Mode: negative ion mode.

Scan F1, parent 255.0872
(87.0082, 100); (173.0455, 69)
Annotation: The ion is C12H15O6-. Estimated probability 0.97. Eluted at 22 s. CE 30.
Assigned peaks: m/z 173.0455 C7H9O5-; m/z 87.0082 C3H3O3-

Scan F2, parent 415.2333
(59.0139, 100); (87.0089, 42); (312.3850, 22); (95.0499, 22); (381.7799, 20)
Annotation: The ion is C21H35O8-. Estimated probability 0.95. Eluted at 22 s. CE 30.
Assigned peaks: m/z 95.0499 C6H7O-; m/z 87.0089 C3H3O3-; m/z 59.0139 C2H3O2-

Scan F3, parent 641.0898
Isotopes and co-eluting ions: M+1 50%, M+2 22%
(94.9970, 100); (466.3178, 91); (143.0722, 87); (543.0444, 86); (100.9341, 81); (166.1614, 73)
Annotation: No confident match or formula. Eluted at 22 s. CE 30.

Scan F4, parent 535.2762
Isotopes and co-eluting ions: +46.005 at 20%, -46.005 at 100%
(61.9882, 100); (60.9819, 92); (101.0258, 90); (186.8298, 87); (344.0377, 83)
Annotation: No confident match or formula. Eluted at 24 s. CE 30.

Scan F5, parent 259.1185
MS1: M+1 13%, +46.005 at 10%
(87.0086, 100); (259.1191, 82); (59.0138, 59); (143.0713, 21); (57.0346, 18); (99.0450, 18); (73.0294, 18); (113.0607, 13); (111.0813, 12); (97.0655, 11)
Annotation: The ion is C12H19O6-. Estimated probability 0.99. Eluted at 24 s. CE 30.
Assigned peaks: m/z 259.1191 precursor; m/z 143.0713 C7H11O3-; m/z 113.0607 C6H9O2-; m/z 111.0813 C7H11O-; m/z 99.0450 C5H7O2-; m/z 97.0655 C6H9O-; m/z 87.0086 C3H3O3-; m/z 73.0294 C3H5O2-; m/z 59.0138 C2H3O2-; m/z 57.0346 C3H5O-

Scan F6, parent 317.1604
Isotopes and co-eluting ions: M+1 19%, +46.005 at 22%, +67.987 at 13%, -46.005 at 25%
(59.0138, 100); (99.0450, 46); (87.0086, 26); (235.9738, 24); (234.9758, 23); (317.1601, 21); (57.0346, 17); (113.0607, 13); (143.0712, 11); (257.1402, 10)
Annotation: Tentative composition C15H25O7-. Estimated probability 0.84. Eluted at 25 s. CE 30.
Assigned peaks: m/z 317.1601 precursor; m/z 257.1402 C13H21O5-; m/z 143.0712 C7H11O3-; m/z 113.0607 C6H9O2-; m/z 99.0450 C5H7O2-; m/z 87.0086 C3H3O3-; m/z 59.0138 C2H3O2-; m/z 57.0346 C3H5O-

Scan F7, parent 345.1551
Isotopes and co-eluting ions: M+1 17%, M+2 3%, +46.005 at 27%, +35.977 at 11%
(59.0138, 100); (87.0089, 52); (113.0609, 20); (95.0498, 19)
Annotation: The ion is C16H25O8-. Estimated probability 0.97. Eluted at 26 s. CE 30.
Assigned peaks: m/z 113.0609 C6H9O2-; m/z 95.0498 C6H7O-; m/z 87.0089 C3H3O3-; m/z 59.0138 C2H3O2-

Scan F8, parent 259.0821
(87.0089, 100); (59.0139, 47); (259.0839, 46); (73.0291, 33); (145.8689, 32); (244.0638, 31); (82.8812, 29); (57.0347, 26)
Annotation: The ion is C11H15O7-. Estimated probability 0.99. Eluted at 26 s. CE 30.
Assigned peaks: m/z 259.0839 precursor; m/z 87.0089 C3H3O3-; m/z 73.0291 C3H5O2-; m/z 59.0139 C2H3O2-; m/z 57.0347 C3H5O-

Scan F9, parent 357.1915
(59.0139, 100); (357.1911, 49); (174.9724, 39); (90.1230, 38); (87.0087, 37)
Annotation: The ion is C18H29O7-. Estimated probability 0.90. Eluted at 26 s. CE 30.
Assigned peaks: m/z 357.1911 precursor; m/z 87.0087 C3H3O3-; m/z 59.0139 C2H3O2-

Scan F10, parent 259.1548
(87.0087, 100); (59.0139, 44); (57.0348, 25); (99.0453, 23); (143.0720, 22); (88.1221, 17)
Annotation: The ion is C13H23O5-. Estimated probability 1.00. Eluted at 27 s. CE 30.
Assigned peaks: m/z 143.0720 C7H11O3-; m/z 99.0453 C5H7O2-; m/z 87.0087 C3H3O3-; m/z 59.0139 C2H3O2-; m/z 57.0348 C3H5O-

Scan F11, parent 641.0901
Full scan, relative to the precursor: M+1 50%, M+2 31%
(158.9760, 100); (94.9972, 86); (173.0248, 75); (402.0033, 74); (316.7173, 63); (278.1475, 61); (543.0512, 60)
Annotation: No confident match or formula. Eluted at 28 s. CE 30.

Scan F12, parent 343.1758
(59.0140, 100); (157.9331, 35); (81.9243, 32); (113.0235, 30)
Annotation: The ion is C17H27O7-. Estimated probability 0.91. Eluted at 29 s. CE 30.
Assigned peaks: m/z 113.0235 C5H5O3-; m/z 59.0140 C2H3O2-

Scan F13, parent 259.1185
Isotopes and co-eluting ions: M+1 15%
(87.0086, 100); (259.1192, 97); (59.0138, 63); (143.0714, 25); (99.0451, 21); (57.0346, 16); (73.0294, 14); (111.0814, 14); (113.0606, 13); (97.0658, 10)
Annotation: The ion is C12H19O6-. Estimated probability 1.00. Eluted at 30 s. CE 30.
Assigned peaks: m/z 259.1192 precursor; m/z 143.0714 C7H11O3-; m/z 113.0606 C6H9O2-; m/z 111.0814 C7H11O-; m/z 99.0451 C5H7O2-; m/z 97.0658 C6H9O-; m/z 87.0086 C3H3O3-; m/z 73.0294 C3H5O2-; m/z 59.0138 C2H3O2-; m/z 57.0346 C3H5O-

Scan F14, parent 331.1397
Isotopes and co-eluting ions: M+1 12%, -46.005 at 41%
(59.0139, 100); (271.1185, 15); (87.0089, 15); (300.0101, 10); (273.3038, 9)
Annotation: The ion is C15H23O8-. Estimated probability 0.99. Eluted at 30 s. CE 30.
Assigned peaks: m/z 271.1185 C13H19O6-; m/z 87.0089 C3H3O3-; m/z 59.0139 C2H3O2-

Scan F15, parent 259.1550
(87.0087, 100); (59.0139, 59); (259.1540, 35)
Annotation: The ion is C13H23O5-. Estimated probability 0.99. Eluted at 32 s. CE 30.
Assigned peaks: m/z 259.1540 precursor; m/z 87.0087 C3H3O3-; m/z 59.0139 C2H3O2-

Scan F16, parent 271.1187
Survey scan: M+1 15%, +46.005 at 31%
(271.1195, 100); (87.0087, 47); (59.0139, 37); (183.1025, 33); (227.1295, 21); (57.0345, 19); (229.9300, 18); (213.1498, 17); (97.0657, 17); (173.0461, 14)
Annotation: The ion is C13H19O6-. Estimated probability 0.97. Eluted at 33 s. CE 30.
Assigned peaks: m/z 271.1195 precursor; m/z 227.1295 C12H19O4-; m/z 183.1025 C10H15O3-; m/z 173.0461 C7H9O5-; m/z 97.0657 C6H9O-; m/z 87.0087 C3H3O3-; m/z 59.0139 C2H3O2-; m/z 57.0345 C3H5O-

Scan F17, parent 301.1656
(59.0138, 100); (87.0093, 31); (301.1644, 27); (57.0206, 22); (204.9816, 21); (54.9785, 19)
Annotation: The ion is C15H25O6-. Estimated probability 0.95. Eluted at 33 s. CE 30.
Assigned peaks: m/z 301.1644 precursor; m/z 87.0093 C3H3O3-; m/z 59.0138 C2H3O2-

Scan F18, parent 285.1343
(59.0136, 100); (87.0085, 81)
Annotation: The ion is C14H21O6-. Estimated probability 0.98. Eluted at 33 s. CE 30.
Assigned peaks: m/z 87.0085 C3H3O3-; m/z 59.0136 C2H3O2-

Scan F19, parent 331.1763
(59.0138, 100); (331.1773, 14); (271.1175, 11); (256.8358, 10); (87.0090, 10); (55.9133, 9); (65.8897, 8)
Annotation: The ion is C16H27O7-. Estimated probability 0.98. Eluted at 33 s. CE 30.
Assigned peaks: m/z 331.1773 precursor; m/z 87.0090 C3H3O3-; m/z 59.0138 C2H3O2-

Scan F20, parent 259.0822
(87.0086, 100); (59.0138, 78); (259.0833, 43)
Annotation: The ion is C11H15O7-. Estimated probability 0.99. Eluted at 34 s. CE 30.
Assigned peaks: m/z 259.0833 precursor; m/z 87.0086 C3H3O3-; m/z 59.0138 C2H3O2-

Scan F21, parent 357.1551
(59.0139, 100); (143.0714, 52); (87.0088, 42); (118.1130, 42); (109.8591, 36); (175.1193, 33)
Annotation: The ion is C17H25O8-. Estimated probability 0.96. Eluted at 35 s. CE 30.
Assigned peaks: m/z 143.0714 C7H11O3-; m/z 87.0088 C3H3O3-; m/z 59.0139 C2H3O2-

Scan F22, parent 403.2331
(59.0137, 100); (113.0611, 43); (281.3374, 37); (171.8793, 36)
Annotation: The ion is C20H35O8-. Estimated probability 0.95. Eluted at 35 s. CE 30.
Assigned peaks: m/z 113.0611 C6H9O2-; m/z 59.0137 C2H3O2-

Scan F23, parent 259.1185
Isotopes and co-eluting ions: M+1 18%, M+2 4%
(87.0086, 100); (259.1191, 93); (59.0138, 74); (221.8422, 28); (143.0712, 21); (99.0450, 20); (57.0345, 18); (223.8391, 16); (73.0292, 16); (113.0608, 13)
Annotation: Likely formula C12H20O6 ([M-H]-, ion C12H19O6-). Estimated probability 0.84. Eluted at 35 s. CE 30.
Assigned peaks: m/z 259.1191 precursor; m/z 143.0712 C7H11O3-; m/z 113.0608 C6H9O2-; m/z 99.0450 C5H7O2-; m/z 87.0086 C3H3O3-; m/z 73.0292 C3H5O2-; m/z 59.0138 C2H3O2-; m/z 57.0345 C3H5O-

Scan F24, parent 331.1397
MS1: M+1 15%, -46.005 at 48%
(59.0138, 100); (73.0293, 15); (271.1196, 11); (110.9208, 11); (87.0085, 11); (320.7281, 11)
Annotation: The ion is C15H23O8-. Estimated probability 0.99. Eluted at 35 s. CE 30.
Assigned peaks: m/z 271.1196 C13H19O6-; m/z 87.0085 C3H3O3-; m/z 73.0293 C3H5O2-; m/z 59.0138 C2H3O2-

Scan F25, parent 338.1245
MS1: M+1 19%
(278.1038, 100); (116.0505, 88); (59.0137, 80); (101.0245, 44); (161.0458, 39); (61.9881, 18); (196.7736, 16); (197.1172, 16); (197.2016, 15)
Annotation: The ion is C16H20NO7-. Estimated probability 0.96. Eluted at 36 s. CE 30.
Assigned peaks: m/z 278.1038 C14H16NO5-; m/z 197.1172 C11H17O3-; m/z 161.0458 C6H9O5-; m/z 116.0505 C8H6N-; m/z 101.0245 C4H5O3-; m/z 59.0137 C2H3O2-

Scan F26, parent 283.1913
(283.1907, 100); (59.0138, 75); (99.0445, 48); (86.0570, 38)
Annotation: The ion is C16H27O4-. Estimated probability 0.92. Eluted at 36 s. CE 30.
Assigned peaks: m/z 283.1907 precursor; m/z 99.0445 C5H7O2-; m/z 59.0138 C2H3O2-

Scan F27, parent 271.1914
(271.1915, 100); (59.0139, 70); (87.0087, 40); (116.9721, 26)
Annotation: The ion is C15H27O4-. Estimated probability 0.92. Eluted at 38 s. CE 30.
Assigned peaks: m/z 271.1915 precursor; m/z 87.0087 C3H3O3-; m/z 59.0139 C2H3O2-

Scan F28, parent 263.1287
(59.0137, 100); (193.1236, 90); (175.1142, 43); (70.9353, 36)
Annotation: The ion is C15H19O4-. Estimated probability 0.97. Eluted at 38 s. CE 30.
Assigned peaks: m/z 193.1236 C12H17O2-; m/z 59.0137 C2H3O2-

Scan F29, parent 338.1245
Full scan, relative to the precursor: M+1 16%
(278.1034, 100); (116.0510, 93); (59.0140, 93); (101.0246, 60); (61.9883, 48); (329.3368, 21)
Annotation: The ion is C16H20NO7-. Estimated probability 0.96. Eluted at 42 s. CE 30.
Assigned peaks: m/z 278.1034 C14H16NO5-; m/z 116.0510 C8H6N-; m/z 101.0246 C4H5O3-; m/z 59.0140 C2H3O2-

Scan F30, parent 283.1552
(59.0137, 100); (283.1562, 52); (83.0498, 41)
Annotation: The ion is C15H23O5-. Estimated probability 0.98. Eluted at 42 s. CE 30.
Assigned peaks: m/z 283.1562 precursor; m/z 83.0498 C5H7O-; m/z 59.0137 C2H3O2-

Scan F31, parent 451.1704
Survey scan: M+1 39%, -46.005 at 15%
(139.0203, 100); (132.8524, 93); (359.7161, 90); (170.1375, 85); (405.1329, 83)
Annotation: No confident match or formula. Eluted at 44 s. CE 30.

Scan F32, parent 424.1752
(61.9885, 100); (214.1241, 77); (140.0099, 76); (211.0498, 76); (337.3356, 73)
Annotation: Unknown. Eluted at 44 s. CE 30.

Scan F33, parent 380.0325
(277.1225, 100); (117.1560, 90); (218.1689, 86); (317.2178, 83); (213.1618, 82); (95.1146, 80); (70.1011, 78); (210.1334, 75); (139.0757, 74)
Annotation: Not annotated. Eluted at 44 s. CE 30.

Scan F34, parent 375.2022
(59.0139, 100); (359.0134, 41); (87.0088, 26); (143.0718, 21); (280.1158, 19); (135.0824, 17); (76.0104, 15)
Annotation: The ion is C18H31O8-. Estimated probability 0.98. Eluted at 46 s. CE 30.
Assigned peaks: m/z 143.0718 C7H11O3-; m/z 135.0824 C9H11O-; m/z 87.0088 C3H3O3-; m/z 59.0139 C2H3O2-

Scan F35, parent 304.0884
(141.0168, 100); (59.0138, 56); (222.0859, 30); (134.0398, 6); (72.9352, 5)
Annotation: Not annotated. Eluted at 46 s. CE 30.

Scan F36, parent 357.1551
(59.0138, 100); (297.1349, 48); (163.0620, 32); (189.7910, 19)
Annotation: The ion is C17H25O8-. Estimated probability 0.95. Eluted at 48 s. CE 30.
Assigned peaks: m/z 297.1349 C15H21O6-; m/z 163.0620 C6H11O5-; m/z 59.0138 C2H3O2-

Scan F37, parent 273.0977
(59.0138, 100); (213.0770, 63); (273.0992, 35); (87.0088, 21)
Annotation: The ion is C12H17O7-. Estimated probability 0.99. Eluted at 48 s. CE 30.
Assigned peaks: m/z 273.0992 precursor; m/z 213.0770 C10H13O5-; m/z 87.0088 C3H3O3-; m/z 59.0138 C2H3O2-

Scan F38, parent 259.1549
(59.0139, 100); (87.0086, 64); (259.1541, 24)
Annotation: The ion is C13H23O5-. Estimated probability 0.97. Eluted at 49 s. CE 30.
Assigned peaks: m/z 259.1541 precursor; m/z 87.0086 C3H3O3-; m/z 59.0139 C2H3O2-

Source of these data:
Mass spectrometer: Thermo Orbitrap ID-X Tribrid
Sample: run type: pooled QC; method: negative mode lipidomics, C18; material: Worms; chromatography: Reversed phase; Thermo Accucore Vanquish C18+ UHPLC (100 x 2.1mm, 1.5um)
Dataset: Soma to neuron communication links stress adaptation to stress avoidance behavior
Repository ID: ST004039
